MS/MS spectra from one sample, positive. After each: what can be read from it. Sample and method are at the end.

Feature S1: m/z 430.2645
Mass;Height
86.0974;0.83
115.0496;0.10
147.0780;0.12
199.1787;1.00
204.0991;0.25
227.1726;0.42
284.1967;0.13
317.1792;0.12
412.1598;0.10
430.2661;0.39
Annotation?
Ion C19H36N5O6+, likely [M+H]+ of C19H35N5O6; structure open. Likely class: Polypeptides. tR 3.5 min.
Fragment ions: 86.0974 = C5H12N+; 115.0496 = C4H7N2O2+; 284.1967 = C14H26N3O3+; 430.2661 = C19H36N5O6+ (precursor)

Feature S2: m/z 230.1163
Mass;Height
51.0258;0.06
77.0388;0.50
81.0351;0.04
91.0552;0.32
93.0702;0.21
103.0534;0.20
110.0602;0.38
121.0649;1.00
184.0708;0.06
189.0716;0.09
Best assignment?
Composition C14H16NO2+; not identified further. tR 3.6 min.
Fragment ions: 77.0388 = C6H5+; 91.0552 = C7H7+; 93.0702 = C7H9+; 103.0534 = C8H7+; 110.0602 = C6H8NO+; 121.0649 = C8H9O+

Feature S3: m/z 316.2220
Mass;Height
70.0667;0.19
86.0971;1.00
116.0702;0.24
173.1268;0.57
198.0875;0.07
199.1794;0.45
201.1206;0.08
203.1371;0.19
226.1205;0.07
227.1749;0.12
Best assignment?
Ion C15H30N3O4+, likely [M+H]+ of C15H29N3O4; structure open. tR 4.1 min.
Fragment ions: 86.0971 = C5H12N+; 116.0702 = C5H10NO2+; 199.1794 = C11H23N2O+; 227.1749 = C12H23N2O2+ loss of C3H7NO2

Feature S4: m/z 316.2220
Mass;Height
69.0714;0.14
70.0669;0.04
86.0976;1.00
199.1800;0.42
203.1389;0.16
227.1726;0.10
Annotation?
Ion C15H30N3O4+, likely [M+H]+ of C15H29N3O4; structure open. Likely class: Polypeptides. tR 3.5 min.
Fragment ions: 86.0976 = C5H12N+; 199.1800 = C11H23N2O+; 203.1389 = C9H19N2O3+
Possible structures for C15H29N3O4 [M+H]+ (probability): Ile-Ile-Ala, CCC(C)C(N)C(=O)NC(C(=O)NC(C)C(=O)O)C(C)CC 0.04; Leu-Leu-Ala, CC(C)CC(N)C(=O)NC(CC(C)C)C(=O)NC(C)C(=O)O 0.04; Ile-Leu-Ala, CCC(C)C(N)C(=O)NC(CC(C)C)C(=O)NC(C)C(=O)O 0.04; Leu-Ile-Ala, CCC(C)C(NC(=O)C(N)CC(C)C)C(=O)NC(C)C(=O)O 0.04; something else 0.84

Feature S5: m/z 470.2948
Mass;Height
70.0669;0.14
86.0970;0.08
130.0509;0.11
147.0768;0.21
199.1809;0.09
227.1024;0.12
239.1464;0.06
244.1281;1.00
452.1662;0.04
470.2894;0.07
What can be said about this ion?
Ion C22H40N5O6+, likely [M+H]+ of C22H39N5O6; structure open. Likely class: Polypeptides. tR 3.5 min.
Fragment ions: 86.0970 = C5H12N+; 130.0509 = C5H8NO3+; 147.0768 = C5H11N2O3+; 199.1809 = C11H23N2O+; 227.1024 = C10H15N2O4+; 244.1281 = C10H18N3O4+

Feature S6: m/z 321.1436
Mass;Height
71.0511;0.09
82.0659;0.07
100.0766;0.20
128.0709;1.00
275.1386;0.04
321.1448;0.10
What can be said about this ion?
Ion C16H21N2O5+, likely [M+H]+ of C16H20N2O5; structure open. Likely class: Carboxylic acids and derivatives. tR 3.8 min.
Fragment ions: 82.0659 = C5H8N+; 100.0766 = C5H10NO+; 128.0709 = C6H10NO2+; 321.1448 = C16H21N2O5+ (precursor)
Possible structures for C16H20N2O5 [M+H]+ (probability): O=C(CN1CCCC1C(=O)O)NC(Cc1ccccc1)C(=O)O (in silico) 0.19; something else 0.81

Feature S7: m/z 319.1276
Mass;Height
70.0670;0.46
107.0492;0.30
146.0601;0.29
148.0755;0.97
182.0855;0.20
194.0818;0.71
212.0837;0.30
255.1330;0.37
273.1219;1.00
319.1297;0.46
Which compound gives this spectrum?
Ion C16H19N2O5+, likely [M+H]+ of C16H18N2O5; structure open. Likely class: Carboxylic acids and derivatives. tR 3.5 min.
Fragment ions: 107.0492 = C7H7O+; 146.0601 = C9H8NO+; 148.0755 = C9H10NO+; 194.0818 = C10H12NO3+; 212.0837 = C14H12O2+•; 273.1219 = C15H17N2O3+ loss of CH2O2; 319.1297 = C16H19N2O5+ (precursor)

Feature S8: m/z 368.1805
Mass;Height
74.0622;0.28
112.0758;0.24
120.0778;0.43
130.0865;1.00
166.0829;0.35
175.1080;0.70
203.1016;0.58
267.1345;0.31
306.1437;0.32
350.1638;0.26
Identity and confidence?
Ion C17H26N3O6+, likely [M+H]+ of C17H25N3O6; structure open. Likely class: Polypeptides. tR 4.1 min.
Fragment ions: 112.0758 = C6H10NO+; 120.0778 = C3H10N3O2+; 130.0865 = C6H12NO2+; 166.0829 = C4H12N3O4+; 175.1080 = C7H15N2O3+; 203.1016 = C8H15N2O4+; 267.1345 = C13H19N2O4+; 306.1437 = C15H20N3O4+ loss of C2H6O2
Possible structures for C17H25N3O6 [M+H]+ (probability): Thr-Thr-Phe, CC(O)C(N)C(=O)NC(C(=O)NC(Cc1ccccc1)C(=O)O)C(C)O 0.52; something else 0.48

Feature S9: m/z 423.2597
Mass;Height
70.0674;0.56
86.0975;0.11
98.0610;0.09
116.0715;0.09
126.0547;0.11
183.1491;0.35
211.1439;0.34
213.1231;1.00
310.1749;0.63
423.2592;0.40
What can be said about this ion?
Ion C21H35N4O5+, likely [M+H]+ of C21H34N4O5; structure open. Likely class: Polypeptides. tR 3.7 min.
Fragment ions: 86.0975 = C5H12N+; 98.0610 = C5H8NO+; 116.0715 = C5H10NO2+; 126.0547 = C6H8NO2+; 183.1491 = C10H19N2O+; 211.1439 = C11H19N2O2+; 213.1231 = C10H17N2O3+; 310.1749 = C15H24N3O4+; 423.2592 = C21H35N4O5+ (precursor)
Possible structures for C21H34N4O5 [M+H]+ (probability): CC(C)CC(N)C(=O)N1CCCC1C(=O)N1CCCC1C(=O)N1CCCC1C(=O)O (in silico) 0.12; CCC(C)C(N)C(=O)N1CCCC1C(=O)N1CCCC1C(=O)N1CCCC1C(=O)O (in silico) 0.09; something else 0.79

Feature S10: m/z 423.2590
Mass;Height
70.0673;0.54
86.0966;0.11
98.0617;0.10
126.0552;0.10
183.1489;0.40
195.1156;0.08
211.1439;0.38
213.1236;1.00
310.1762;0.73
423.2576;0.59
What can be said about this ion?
Ion C21H35N4O5+, likely [M+H]+ of C21H34N4O5; structure open. Likely class: Polypeptides. tR 4.1 min.
Fragment ions: 86.0966 = C5H12N+; 126.0552 = C6H8NO2+; 183.1489 = C10H19N2O+; 195.1156 = C15H15+; 211.1439 = C11H19N2O2+; 213.1236 = C10H17N2O3+; 310.1762 = C15H24N3O4+; 423.2576 = C21H35N4O5+ (precursor)
Possible structures for C21H34N4O5 [M+H]+ (probability): CC(C)CC(N)C(=O)N1CCCC1C(=O)N1CCCC1C(=O)N1CCCC1C(=O)O (in silico) 0.12; CCC(C)C(N)C(=O)N1CCCC1C(=O)N1CCCC1C(=O)N1CCCC1C(=O)O (in silico) 0.09; something else 0.79

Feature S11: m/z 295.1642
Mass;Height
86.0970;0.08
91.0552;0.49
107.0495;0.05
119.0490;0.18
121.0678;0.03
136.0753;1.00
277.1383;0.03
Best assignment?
H-Tyr-Leu-OH, CC(C)CC(NC(=O)C(N)Cc1ccc(O)cc1)C(=O)O or a close isomer (C15H22N2O4, [M+H]+). Likely class: Carboxylic acids and derivatives. tR 3.6 min.
Fragment ions: 86.0970 = C5H12N+; 91.0552 = C7H7+; 107.0495 = C7H7O+; 119.0490 = C8H7O+; 136.0753 = C8H10NO+
Possible structures for C15H22N2O4 [M+H]+ (probability): H-Tyr-Leu-OH, CC(C)CC(NC(=O)C(N)Cc1ccc(O)cc1)C(=O)O 0.20; H-Tyr-Ile-OH, CCC(C)C(NC(=O)C(N)Cc1ccc(O)cc1)C(=O)O 0.09; something else 0.71

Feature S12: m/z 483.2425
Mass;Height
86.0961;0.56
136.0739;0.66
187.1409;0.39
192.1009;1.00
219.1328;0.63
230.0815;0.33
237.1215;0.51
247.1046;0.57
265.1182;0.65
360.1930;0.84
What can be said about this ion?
Ion C22H35N4O8+, likely [M+H]+ of C22H34N4O8; structure open. Likely class: Polypeptides. tR 3.8 min.
Fragment ions: 86.0961 = C5H12N+; 219.1328 = C9H19N2O4+; 230.0815 = C13H12NO3+; 247.1046 = C8H15N4O5+; 265.1182 = C13H17N2O4+; 360.1930 = C19H26N3O4+

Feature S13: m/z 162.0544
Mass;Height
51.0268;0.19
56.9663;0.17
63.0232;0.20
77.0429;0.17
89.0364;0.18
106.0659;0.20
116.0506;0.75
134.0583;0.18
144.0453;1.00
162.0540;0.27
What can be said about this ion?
Ion C9H8NO2+, likely [M+H]+ of C9H7NO2; structure open. tR 3.8 min.
Fragment ions: 63.0232 = C5H3+ loss of C4H5NO2; 106.0659 = C7H8N+ loss of C2O2; 116.0506 = C8H6N+ loss of CH2O2; 144.0453 = C9H6NO+ loss of H2O; 162.0540 = C9H8NO2+ (precursor)
Possible structures for C9H7NO2 [M+H]+ (probability): Jineol, Oc1cnc2c(O)cccc2c1 0.17; Quinoline-4,8-diol, Oc1ccnc2c(O)cccc12 0.11; 2,8-Quinolinediol, O=c1ccc2cccc(O)c2[nH]1 0.07; something else 0.65

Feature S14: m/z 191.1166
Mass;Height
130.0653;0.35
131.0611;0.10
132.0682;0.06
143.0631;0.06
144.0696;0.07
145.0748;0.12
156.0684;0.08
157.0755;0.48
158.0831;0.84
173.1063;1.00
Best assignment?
Ion C11H15N2O+, likely [M+H]+ of C11H14N2O; structure open. tR 3.5 min.
Fragment ions: 130.0653 = C9H8N+ loss of C2H7NO; 131.0611 = C8H7N2+ loss of C3H8O; 157.0755 = C10H9N2+ loss of CH6O; 158.0831 = C10H10N2+•; 173.1063 = C11H13N2+ loss of H2O

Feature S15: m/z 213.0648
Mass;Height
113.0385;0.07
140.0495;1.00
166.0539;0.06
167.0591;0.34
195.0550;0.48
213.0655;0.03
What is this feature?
Ion C12H9N2O2+, likely [M+H]+ of C12H8N2O2; structure open. tR 3.9 min.
Fragment ions: 113.0385 = C9H5+; 140.0495 = C10H6N+ loss of C2H3NO2; 195.0550 = C12H7N2O+ loss of H2O; 213.0655 = C12H9N2O2+ (precursor)

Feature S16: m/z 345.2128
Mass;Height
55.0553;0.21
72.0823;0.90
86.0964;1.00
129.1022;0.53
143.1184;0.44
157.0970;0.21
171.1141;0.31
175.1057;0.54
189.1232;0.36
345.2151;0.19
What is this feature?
Ion C15H29N4O5+, likely [M+H]+ of C15H28N4O5; structure open. Likely class: Polypeptides. tR 3.7 min.
Fragment ions: 55.0553 = C4H7+; 86.0964 = C5H12N+; 129.1022 = C6H13N2O+; 143.1184 = C7H15N2O+; 157.0970 = C7H13N2O2+; 171.1141 = C8H15N2O2+; 189.1232 = C8H17N2O3+; 345.2151 = C15H29N4O5+ (precursor)
Possible structures for C15H28N4O5 [M+H]+ (probability): CCC(C)C(NC(=O)CN)C(=O)NC(C(=O)NCC(=O)O)C(C)C (in silico) 0.07; CCC(C)C(N)C(=O)NCC(=O)NC(C(=O)NCC(=O)O)C(C)C (in silico) 0.06; something else 0.87

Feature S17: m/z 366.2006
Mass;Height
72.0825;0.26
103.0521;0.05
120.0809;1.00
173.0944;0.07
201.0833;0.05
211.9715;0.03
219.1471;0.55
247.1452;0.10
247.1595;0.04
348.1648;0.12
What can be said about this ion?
Ion C18H28N3O5+, likely [M+H]+ of C18H27N3O5; structure open. Likely class: Polypeptides. tR 3.9 min.
Fragment ions: 120.0809 = C8H10N+; 247.1452 = C14H19N2O2+
Possible structures for C18H27N3O5 [M+H]+ (probability): Phe-Val-Thr, CC(C)C(NC(=O)C(N)Cc1ccccc1)C(=O)NC(C(=O)O)C(C)O 0.21; Val-Phe-Thr, CC(C)C(N)C(=O)NC(Cc1ccccc1)C(=O)NC(C(=O)O)C(C)O 0.06; something else 0.73

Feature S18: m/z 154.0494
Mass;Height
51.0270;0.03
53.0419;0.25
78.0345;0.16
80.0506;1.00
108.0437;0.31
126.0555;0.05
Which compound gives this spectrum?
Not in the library, but it fragments like Isonicotinic acid (O=C(O)c1ccncc1) offset by +30.0106 = +CH2O. Ion C7H8NO3+, neutral C7H7NO3. The link is tentative. tR 3.8 min.
Fragment ions: 78.0345 = C5H4N+ loss of C2H4O3; 80.0506 = C5H6N+ loss of C2H2O3; 108.0437 = C6H6NO+ loss of CH2O2; 126.0555 = C6H8NO2+ loss of CO

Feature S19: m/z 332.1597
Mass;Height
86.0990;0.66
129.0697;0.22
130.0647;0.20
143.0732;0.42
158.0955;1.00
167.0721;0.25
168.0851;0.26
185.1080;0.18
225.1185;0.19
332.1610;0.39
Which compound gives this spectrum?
Composition C17H22N3O4+; not identified further. This ion alone may not settle the call. tR 4.0 min.
Fragment ions: 129.0697 = C10H9+; 130.0647 = C9H8N+; 143.0732 = C10H9N+•; 158.0955 = C11H12N+; 167.0721 = C12H9N+•; 185.1080 = C12H13N2+; 332.1610 = C17H22N3O4+ (precursor)

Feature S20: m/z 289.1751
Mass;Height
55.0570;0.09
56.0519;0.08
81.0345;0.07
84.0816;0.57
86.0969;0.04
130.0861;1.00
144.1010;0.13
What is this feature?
Ion C13H25N2O5+, likely [M+H]+ of C13H24N2O5; structure open. Likely class: Carboxylic acids and derivatives. tR 3.4 min.
Fragment ions: 81.0345 = C5H5O+; 84.0816 = C5H10N+; 130.0861 = C6H12NO2+; 144.1010 = C7H14NO2+

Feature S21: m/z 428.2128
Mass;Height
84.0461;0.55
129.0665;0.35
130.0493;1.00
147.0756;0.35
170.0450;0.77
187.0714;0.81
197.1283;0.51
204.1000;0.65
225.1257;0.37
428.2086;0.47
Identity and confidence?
Ion C18H30N5O7+, likely [M+H]+ of C18H29N5O7; structure open. Likely class: Polypeptides. tR 3.8 min.
Fragment ions: 129.0665 = C5H9N2O2+; 130.0493 = C5H8NO3+; 147.0756 = C5H11N2O3+; 187.0714 = C7H11N2O4+; 197.1283 = C10H17N2O2+; 225.1257 = C14H15N3+•

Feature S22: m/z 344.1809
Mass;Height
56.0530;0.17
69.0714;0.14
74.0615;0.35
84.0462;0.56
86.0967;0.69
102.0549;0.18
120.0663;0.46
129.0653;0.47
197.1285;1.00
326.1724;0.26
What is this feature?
Composition C15H26N3O6+; not identified further. tR 3.9 min.
Fragment ions: 86.0967 = C5H12N+; 102.0549 = C4H8NO2+; 120.0663 = C4H10NO3+; 129.0653 = C5H9N2O2+; 197.1285 = C10H17N2O2+; 326.1724 = C15H24N3O5+ loss of H2O

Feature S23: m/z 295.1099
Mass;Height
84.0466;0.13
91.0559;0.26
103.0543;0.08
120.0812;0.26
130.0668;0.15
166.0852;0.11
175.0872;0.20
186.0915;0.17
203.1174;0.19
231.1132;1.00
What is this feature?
Ion C14H19N2O3S+, likely [M+H]+ of C14H18N2O3S; structure open. tR 4.0 min.
Fragment ions: 103.0543 = C8H7+; 120.0812 = C8H10N+; 166.0852 = C9H12NO2+; 175.0872 = C10H11N2O+; 186.0915 = C12H12NO+; 203.1174 = C12H15N2O+ loss of C2H4O2S; 231.1132 = C13H15N2O2+ loss of CH4OS

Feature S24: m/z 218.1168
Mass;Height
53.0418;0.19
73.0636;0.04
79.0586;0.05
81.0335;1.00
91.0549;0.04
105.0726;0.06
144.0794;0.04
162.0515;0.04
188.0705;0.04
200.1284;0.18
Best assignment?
Composition C13H16NO2+; not identified further. tR 3.7 min.
Fragment ions: 81.0335 = C5H5O+; 188.0705 = C11H10NO2+ loss of C2H6

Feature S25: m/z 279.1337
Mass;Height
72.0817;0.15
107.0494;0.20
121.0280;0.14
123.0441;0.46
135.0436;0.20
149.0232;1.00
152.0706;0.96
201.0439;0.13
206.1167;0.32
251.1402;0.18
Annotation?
Composition C14H19N2O4+; not identified further. Likely class: Carboxylic acids and derivatives. tR 3.7 min.
Fragment ions: 72.0817 = C4H10N+; 107.0494 = C7H7O+; 121.0280 = C7H5O2+; 123.0441 = C7H7O2+; 135.0436 = C8H7O2+; 149.0232 = C8H5O3+; 152.0706 = C8H10NO2+; 206.1167 = C12H16NO2+ loss of C2H3NO2; 251.1402 = C13H19N2O3+ loss of CO

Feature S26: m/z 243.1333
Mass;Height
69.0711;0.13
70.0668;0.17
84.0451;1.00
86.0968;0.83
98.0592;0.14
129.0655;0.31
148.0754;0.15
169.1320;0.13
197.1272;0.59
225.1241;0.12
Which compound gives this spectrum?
Composition C11H19N2O4+; not identified further. Likely class: Carboxylic acids and derivatives. tR 3.9 min.
Fragment ions: 69.0711 = C5H9+; 84.0451 = C4H6NO+; 86.0968 = C5H12N+; 98.0592 = C5H8NO+; 129.0655 = C5H9N2O2+; 148.0754 = C9H10NO+ loss of C2H9NO3; 197.1272 = C10H17N2O2+ loss of CH2O2; 225.1241 = C11H17N2O3+ loss of H2O

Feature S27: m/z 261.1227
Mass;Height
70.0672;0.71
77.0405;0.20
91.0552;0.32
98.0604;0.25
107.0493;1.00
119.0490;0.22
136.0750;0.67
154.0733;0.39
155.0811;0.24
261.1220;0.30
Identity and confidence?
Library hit: cyclo(tyrosyl-prolyl); C14H16N2O3; [M+H]+; O=C1NC(Cc2ccc(O)cc2)C(=O)N2CCCC12. No standard was run, so an isomer is possible. (Organic acids and derivatives / Carboxylic acids and derivatives). tR 3.4 min.
Fragment ions: 91.0552 = C7H7+ benzyl/tropylium; 98.0604 = C5H8NO+; 107.0493 = C7H7O+ hydroxybenzyl; 119.0490 = C8H7O+; 136.0750 = C8H10NO+ tyrosine immonium; 154.0733 = C7H10N2O2+•; 155.0811 = C7H11N2O2+; 261.1220 = C14H17N2O3+ (precursor)

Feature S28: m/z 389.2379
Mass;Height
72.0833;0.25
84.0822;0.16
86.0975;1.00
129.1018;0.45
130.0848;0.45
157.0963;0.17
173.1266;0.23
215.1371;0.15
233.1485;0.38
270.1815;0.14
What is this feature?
Ion C17H33N4O6+, likely [M+H]+ of C17H32N4O6; structure open. tR 3.5 min.
Fragment ions: 86.0975 = C5H12N+; 129.1018 = C6H13N2O+; 157.0963 = C7H13N2O2+; 233.1485 = C10H21N2O4+; 270.1815 = C13H24N3O3+

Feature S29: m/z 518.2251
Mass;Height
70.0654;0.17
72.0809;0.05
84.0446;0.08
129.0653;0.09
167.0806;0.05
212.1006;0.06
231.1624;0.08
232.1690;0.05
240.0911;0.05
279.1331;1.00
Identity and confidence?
Composition C24H32N5O8+; not identified further. tR 3.5 min.
Fragment ions: 70.0654 = C4H8N+; 72.0809 = C4H10N+; 84.0446 = C4H6NO+; 129.0653 = C5H9N2O2+; 232.1690 = C15H22NO+; 279.1331 = C14H19N2O4+

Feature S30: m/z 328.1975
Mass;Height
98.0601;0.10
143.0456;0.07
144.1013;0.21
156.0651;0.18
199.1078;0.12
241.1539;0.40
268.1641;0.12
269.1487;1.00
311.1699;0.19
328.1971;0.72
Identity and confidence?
Ion C14H26N5O4+, likely [M+H]+ of C14H25N5O4; structure open. Likely class: Carboxylic acids and derivatives. tR 3.5 min.
Fragment ions: 98.0601 = C5H8NO+; 143.0456 = C5H7N2O3+; 144.1013 = C7H14NO2+; 156.0651 = C7H10NO3+; 199.1078 = C9H15N2O3+; 241.1539 = C12H21N2O3+ loss of C2H5N3O; 268.1641 = C13H22N3O3+ loss of CH4N2O; 269.1487 = C13H21N2O4+ loss of CH5N3; 311.1699 = C14H23N4O4+ loss of NH3; 328.1971 = C14H26N5O4+ (precursor)

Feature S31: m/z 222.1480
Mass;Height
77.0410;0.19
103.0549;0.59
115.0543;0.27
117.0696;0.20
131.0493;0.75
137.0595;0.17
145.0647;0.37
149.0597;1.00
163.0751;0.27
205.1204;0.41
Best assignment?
Composition C13H20NO2+; not identified further. Likely class: Tetrahydroisoquinolines. tR 4.1 min.
Fragment ions: 103.0549 = C8H7+; 115.0543 = C9H7+; 117.0696 = C9H9+; 137.0595 = C8H9O2+ loss of C5H11N; 145.0647 = C10H9O+ loss of C3H11NO; 149.0597 = C9H9O2+ loss of C4H11N; 163.0751 = C10H11O2+ loss of C3H9N

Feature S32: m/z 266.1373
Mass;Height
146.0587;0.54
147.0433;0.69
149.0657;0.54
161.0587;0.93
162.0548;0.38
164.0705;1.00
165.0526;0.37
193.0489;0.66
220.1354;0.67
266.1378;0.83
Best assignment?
Composition C14H20NO4+; not identified further. tR 3.8 min.
Fragment ions: 147.0433 = C9H7O2+; 161.0587 = C10H9O2+; 162.0548 = C9H8NO2+; 164.0705 = C9H10NO2+; 193.0489 = C10H9O4+ loss of C4H11N; 266.1378 = C14H20NO4+ (precursor)

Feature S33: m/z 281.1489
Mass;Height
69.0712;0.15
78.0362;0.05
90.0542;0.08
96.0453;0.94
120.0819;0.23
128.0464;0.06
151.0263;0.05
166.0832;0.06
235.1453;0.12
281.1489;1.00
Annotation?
Tentative composition C14H21N2O4+. tR 3.7 min.
Fragment ions: 90.0542 = C3H8NO2+; 96.0453 = C5H6NO+; 120.0819 = C8H10N+; 235.1453 = C13H19N2O2+ loss of CH2O2; 281.1489 = C14H21N2O4+ (precursor)

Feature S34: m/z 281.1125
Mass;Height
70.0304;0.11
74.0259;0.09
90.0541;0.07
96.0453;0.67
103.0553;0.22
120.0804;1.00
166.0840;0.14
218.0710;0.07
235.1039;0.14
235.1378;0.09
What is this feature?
Composition C13H17N2O5+; not identified further. tR 3.6 min.
Fragment ions: 90.0541 = C3H8NO2+; 96.0453 = C5H6NO+; 103.0553 = C8H7+; 120.0804 = C8H10N+

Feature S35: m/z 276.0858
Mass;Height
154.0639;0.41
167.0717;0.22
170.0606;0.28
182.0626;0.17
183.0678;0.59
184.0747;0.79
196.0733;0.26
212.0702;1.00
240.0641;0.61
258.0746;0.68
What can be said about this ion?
Level 4: C14H13NO5 | [M+H]+. tR 4.1 min.
Fragment ions: 170.0606 = C11H8NO+; 183.0678 = C12H9NO+•; 184.0747 = C12H10NO+ loss of C2H4O4; 196.0733 = C10H12O4+•; 212.0702 = C13H10NO2+ loss of CH2O2 + H2O; 240.0641 = C14H10NO3+ loss of 2 H2O; 258.0746 = C14H12NO4+ loss of H2O

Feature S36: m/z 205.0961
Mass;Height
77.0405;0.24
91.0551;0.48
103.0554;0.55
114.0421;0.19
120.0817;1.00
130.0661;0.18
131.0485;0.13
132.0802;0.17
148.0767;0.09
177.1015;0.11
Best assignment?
Composition C11H13N2O2+; not identified further. Likely class: Carboxylic acids and derivatives. tR 3.8 min.
Fragment ions: 91.0551 = C7H7+; 103.0554 = C8H7+; 120.0817 = C8H10N+ loss of C3H3NO2; 130.0661 = C9H8N+ loss of C2H5NO2; 131.0485 = C9H7O+ loss of C2H6N2O; 132.0802 = C9H10N+ loss of C2H3NO2; 148.0767 = C9H10NO+ loss of C2H3NO; 177.1015 = C10H13N2O+ loss of CO

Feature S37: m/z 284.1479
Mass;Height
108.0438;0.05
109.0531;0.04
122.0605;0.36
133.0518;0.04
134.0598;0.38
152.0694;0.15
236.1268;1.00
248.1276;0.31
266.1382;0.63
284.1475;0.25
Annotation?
Ion C14H22NO5+, likely [M+H]+ of C14H21NO5; structure open. tR 3.4 min.
Fragment ions: 108.0438 = C6H6NO+; 122.0605 = C7H8NO+; 134.0598 = C8H8NO+; 236.1268 = C13H18NO3+ loss of CH4O2; 248.1276 = C14H18NO3+ loss of 2 H2O; 266.1382 = C14H20NO4+ loss of H2O; 284.1475 = C14H22NO5+ (precursor)

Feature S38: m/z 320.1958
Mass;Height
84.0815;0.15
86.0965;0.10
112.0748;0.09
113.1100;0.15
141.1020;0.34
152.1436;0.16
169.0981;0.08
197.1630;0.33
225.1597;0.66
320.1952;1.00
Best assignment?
Composition C17H26N3O3+; not identified further. tR 3.7 min.
Fragment ions: 84.0815 = C5H10N+; 86.0965 = C5H12N+; 112.0748 = C6H10NO+; 141.1020 = C7H13N2O+; 152.1436 = C10H18N+; 169.0981 = C8H13N2O2+; 225.1597 = C12H21N2O2+ loss of C5H5NO; 320.1952 = C17H26N3O3+ (precursor)

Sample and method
Source given for the study: vinegar
Acquired on: Agilent 5977B,  TripleTOF5600
Material: commercial vinegar
Title: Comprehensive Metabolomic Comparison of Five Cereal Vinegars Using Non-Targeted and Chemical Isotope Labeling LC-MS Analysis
